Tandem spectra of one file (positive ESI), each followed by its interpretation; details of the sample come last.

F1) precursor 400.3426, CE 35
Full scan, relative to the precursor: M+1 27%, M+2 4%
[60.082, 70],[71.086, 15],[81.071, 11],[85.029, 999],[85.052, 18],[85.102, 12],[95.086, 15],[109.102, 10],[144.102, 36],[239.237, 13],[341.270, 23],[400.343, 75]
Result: Composition C23H46NO4+; not identified further. Estimated probability 1.00. Retention time: 101 s.
Annotated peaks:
- m/z 400.343 C23H46NO4+ (precursor)
- m/z 85.029 C4H5O2+
- m/z 60.082 C3H10N+

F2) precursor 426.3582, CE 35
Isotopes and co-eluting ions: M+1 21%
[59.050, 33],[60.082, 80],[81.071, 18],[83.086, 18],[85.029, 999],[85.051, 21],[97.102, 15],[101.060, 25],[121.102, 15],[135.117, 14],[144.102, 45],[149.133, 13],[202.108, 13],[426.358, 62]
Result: Composition C25H48NO4+; not identified further. Estimated probability 1.00. Retention time: 107 s.
Annotated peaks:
- m/z 426.358 C25H48NO4+ (precursor)
- m/z 144.102 C7H14NO2+
- m/z 85.029 C4H5O2+
- m/z 60.082 C3H10N+

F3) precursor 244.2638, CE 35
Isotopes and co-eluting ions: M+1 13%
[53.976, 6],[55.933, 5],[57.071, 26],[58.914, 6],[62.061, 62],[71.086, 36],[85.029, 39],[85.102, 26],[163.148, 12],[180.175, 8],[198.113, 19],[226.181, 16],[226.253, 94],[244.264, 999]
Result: Likely formula C15H33NO ([M+H]+, ion C15H34NO+). Estimated probability 0.90. Retention time: 195 s.
Annotated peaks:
- m/z 244.264 C15H34NO+ (precursor)
- m/z 226.253 C15H32N+ loss of H2O
- m/z 85.102 C6H13+
- m/z 71.086 C5H11+
- m/z 62.061 C2H8NO+
- m/z 57.071 C4H9+
Chance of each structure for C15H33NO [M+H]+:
- 44% 2-(tridecan-2-ylamino)ethanol, CCCCCCCCCCCC(C)NCCO
- 7% 1-(tridecan-2-ylamino)ethanol, CCCCCCCCCCCC(C)NC(C)O
- 49% none of these

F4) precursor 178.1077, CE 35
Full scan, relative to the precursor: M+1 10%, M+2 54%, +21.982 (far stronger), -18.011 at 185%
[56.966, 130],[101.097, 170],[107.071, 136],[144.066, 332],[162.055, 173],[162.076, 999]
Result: Composition C7H16NO4+; not identified further. Estimated probability 0.91. Retention time: 211 s.
Annotated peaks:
- m/z 162.076 C6H12NO4+ loss of CH4
- m/z 144.066 C6H10NO3+ loss of CH6O
- m/z 107.071 C4H11O3+ loss of C3H5NO
- m/z 101.097 C6H13O+ loss of CH3NO3

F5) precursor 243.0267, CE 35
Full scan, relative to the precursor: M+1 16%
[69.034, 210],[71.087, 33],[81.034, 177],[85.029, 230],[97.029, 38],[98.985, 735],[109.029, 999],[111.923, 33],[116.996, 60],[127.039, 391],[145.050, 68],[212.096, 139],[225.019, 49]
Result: Composition C6H12O8P+; not identified further. Likely class: Organooxygen compounds. Estimated probability 1.00. Retention time: 568 s.
Annotated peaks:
- m/z 145.050 C6H9O4+ loss of H3PO4
- m/z 127.039 C6H7O3+
- m/z 109.029 C6H5O2+
- m/z 98.985 H4O4P+
- m/z 85.029 C4H5O2+
- m/z 81.034 C5H5O+
- m/z 69.034 C4H5O+

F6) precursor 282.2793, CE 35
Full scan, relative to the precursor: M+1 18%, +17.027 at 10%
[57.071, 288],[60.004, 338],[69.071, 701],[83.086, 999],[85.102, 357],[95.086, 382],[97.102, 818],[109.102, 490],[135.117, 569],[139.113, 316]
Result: Tentative: FA 18:1 amide (C18H35NO, [M+H]+). Double-bond position and branching are not determined. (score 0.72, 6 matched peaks). Retention time: 868 s.
Annotated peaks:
- m/z 135.117 C10H15+
- m/z 97.102 C7H13+
- m/z 95.086 C7H11+
- m/z 83.086 C6H11+
- m/z 69.071 C5H9+
- m/z 57.071 C4H9+

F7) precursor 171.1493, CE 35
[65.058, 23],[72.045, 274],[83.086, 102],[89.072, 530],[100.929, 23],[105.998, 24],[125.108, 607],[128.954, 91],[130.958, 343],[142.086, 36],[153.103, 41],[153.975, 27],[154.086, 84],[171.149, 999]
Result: Composition C9H19N2O+; not identified further. Estimated probability 0.99. Retention time: 954 s.
Annotated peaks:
- m/z 171.149 C9H19N2O+ (precursor)
- m/z 125.108 C7H13N2+ loss of C2H6O
- m/z 89.072 C3H9N2O+ loss of C6H10
- m/z 83.086 C6H11+ loss of C3H8N2O
- m/z 72.045 C3H6NO+ loss of C6H13N

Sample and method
Sample origin: Mus musculus
Mass spectrometer: Thermo Q Exactive Orbitrap
Sample metadata: health: diabetic pregnancy (hyperglycemic); time: embryonic day 12; genotype: Akita diabetic dam; treatment: 13C-glucose infusion of dam for 3 hours; material: fetal heart
Title: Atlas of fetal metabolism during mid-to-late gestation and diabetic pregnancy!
